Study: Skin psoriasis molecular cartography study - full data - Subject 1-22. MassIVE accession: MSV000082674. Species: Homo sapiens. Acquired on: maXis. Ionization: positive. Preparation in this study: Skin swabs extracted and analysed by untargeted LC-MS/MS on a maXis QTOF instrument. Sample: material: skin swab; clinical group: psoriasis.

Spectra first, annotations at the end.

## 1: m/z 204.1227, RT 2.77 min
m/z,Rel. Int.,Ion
143.9381,14.3,
158.1167,100.0,C8H16NO2+ (loss of CH2O2)
164.0132,12.2,
186.1077,10.7,
186.9665,18.2,
187.1162,9.9,
204.1227,57.6,C9H18NO4+ precursor
## 2: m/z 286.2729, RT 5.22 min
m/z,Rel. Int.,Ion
82.0645,10.3,C5H8N+
107.0855,7.7,C8H11+ (loss of C9H25NO2)
109.0626,9.9,
115.0786,3.0,
135.1157,13.6,C10H15+ (loss of C7H21NO2)
141.1246,10.9,
163.0223,11.3,
167.1019,10.6,
212.2083,9.4,
238.2528,10.1,C16H32N+ (loss of CH4O2)
258.9166,5.4,
268.2618,100.0,C17H34NO+ (loss of H2O)
268.3053,7.4,
268.7070,2.5,
269.1635,7.2,
269.2736,10.9,
270.2547,6.1,
271.2427,3.7,
## 3: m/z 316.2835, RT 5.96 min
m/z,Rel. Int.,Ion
81.0687,7.1,C6H9+
98.1077,7.2,
106.0864,67.9,C4H12NO2+
124.0381,5.7,
127.1102,7.8,
150.0591,9.4,
161.9871,6.6,
175.0337,2.2,
220.9945,4.8,
255.2350,24.7,
256.2301,12.6,
280.2404,7.6,
281.1731,5.5,
281.2403,7.4,
283.1510,6.3,
295.0244,5.1,
298.2719,3.3,C18H36NO2+ (loss of H2O)
299.1952,4.4,
314.2177,6.7,
316.2821,100.0,C18H38NO3+ precursor
## 4: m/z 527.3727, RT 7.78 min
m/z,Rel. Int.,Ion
133.1017,8.8,C10H13+
151.1125,57.3,C10H15O+
159.0812,7.7,C11H11O+
165.1272,12.6,C11H17O+
165.1549,7.2,
175.1479,25.3,C13H19+
187.1470,54.5,C14H19+
189.1658,12.0,
192.1898,8.8,
195.1357,9.3,
201.1646,11.0,C15H21+
202.1083,7.0,
202.1678,12.6,
213.9884,7.5,
219.1760,14.3,
228.1267,7.6,
233.1964,9.2,
245.1363,19.5,C12H21O5+
269.2257,16.7,C20H29+
275.1916,8.8,
295.1699,8.2,C20H23O2+
297.2184,7.5,
329.2427,21.7,
357.2367,23.4,
365.1474,8.2,
407.3329,25.5,C29H43O+ (loss of C4H8O4)
408.3326,12.8,
449.3393,46.7,C31H45O2+ (loss of C2H6O3)
450.3451,20.1,
467.3483,100.0,C31H47O3+ (loss of C2H4O2)
468.3501,28.8,
469.3624,16.9,
509.3788,26.7,
510.3912,8.6,
525.2683,10.5,
525.4318,11.0,
## 5: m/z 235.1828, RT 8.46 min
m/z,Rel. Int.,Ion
86.0970,19.3,C5H12N+ (loss of C9H11NO)
168.0340,2.0,
169.0349,3.4,
235.1797,100.0,C14H23N2O+ precursor
## 6: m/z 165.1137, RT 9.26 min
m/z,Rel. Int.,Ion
84.0437,4.4,
124.0856,62.2,C6H10N3+ (loss of C2H3N)
125.0714,12.3,
165.1126,100.0,C8H13N4+ precursor

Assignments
1 (204.1227): Ion formula C9H18NO4+; adduct and structure open. Likely class: Carboxylic acids and derivatives.
2 (286.2729): Likely formula C17H35NO2 ([M+H]+, ion C17H36NO2+).
3 (316.2835): Likely formula C18H37NO3 ([M+H]+, ion C18H38NO3+).
Possible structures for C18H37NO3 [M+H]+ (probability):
- N,N-bis(2-hydroxyethyl)tetradecanamide, CCCCCCCCCCCCCC(=O)N(CCO)CCO 34%
- none of these 66%
4 (527.3727): Ion formula C33H51O5+; adduct and structure open.
Possible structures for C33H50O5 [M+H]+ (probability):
- COC(=O)C12CCC3(C)C(=CCC4C5(C)CCC(=O)C(C)(C)C5CCC43C)C1CC(C)(C)C(OC(C)=O)C2 6%
- COC(=O)C12CCC(C)=C(C=CC34OC3(C)CCC3C(C)(C)C(OC(C)=O)CCC34C)C1CC(C)(C)CC2 5%
- none of these 89%
5 (235.1828): Likely formula C14H22N2O ([M+H]+, ion C14H23N2O+).
6 (165.1137): Ion formula C8H13N4+; adduct and structure open.
